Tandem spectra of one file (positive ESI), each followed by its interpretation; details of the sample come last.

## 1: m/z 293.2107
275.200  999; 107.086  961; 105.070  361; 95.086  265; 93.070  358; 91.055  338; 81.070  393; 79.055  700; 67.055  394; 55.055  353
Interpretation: The ion is C18H29O3+. Energy setting: 27.5.
Peaks:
  275.200: C18H27O2+
  107.086: C8H11+
  105.070: C8H9+
  95.086: C7H11+
  93.070: C7H9+
  91.055: C7H7+
  81.070: C6H9+
  79.055: C6H7+
  67.055: C5H7+
  55.055: C4H7+

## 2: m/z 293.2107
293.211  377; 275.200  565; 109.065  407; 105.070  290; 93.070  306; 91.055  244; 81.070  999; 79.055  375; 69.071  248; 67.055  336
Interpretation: The ion is C18H29O3+. Class: Fatty Acyls. Energy setting: 27.5.
Peaks:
  293.211: precursor
  275.200: C18H27O2+
  109.065: C7H9O+
  105.070: C8H9+
  93.070: C7H9+
  91.055: C7H7+
  81.070: C6H9+
  79.055: C6H7+
  69.071: C5H9+
  67.055: C5H7+

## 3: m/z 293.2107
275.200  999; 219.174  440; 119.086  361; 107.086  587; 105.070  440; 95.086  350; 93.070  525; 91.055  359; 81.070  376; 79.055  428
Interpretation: The ion is C18H29O3+. Energy setting: 27.5.
Peaks:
  275.200: C18H27O2+
  219.174: C15H23O+
  119.086: C9H11+
  107.086: C8H11+
  105.070: C8H9+
  95.086: C7H11+
  93.070: C7H9+
  91.055: C7H7+
  81.070: C6H9+
  79.055: C6H7+

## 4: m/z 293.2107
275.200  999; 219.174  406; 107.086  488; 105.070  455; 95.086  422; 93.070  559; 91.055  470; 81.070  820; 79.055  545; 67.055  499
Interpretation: The ion is C18H29O3+. Energy setting: 27.5.
Peaks:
  275.200: C18H27O2+
  219.174: C15H23O+
  107.086: C8H11+
  105.070: C8H9+
  95.086: C7H11+
  93.070: C7H9+
  91.055: C7H7+
  81.070: C6H9+
  79.055: C6H7+
  67.055: C5H7+

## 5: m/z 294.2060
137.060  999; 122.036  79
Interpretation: The ion is C17H28NO3+. Energy setting: 27.5.
Peaks:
  137.060: C8H9O2+

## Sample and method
Source given for the study: Polygonatum cyrtonema
Acquired on: Q Exactive
Study: Reference metabolome of Polygonatum cyrtonema, several tissues, redundant spectra removed
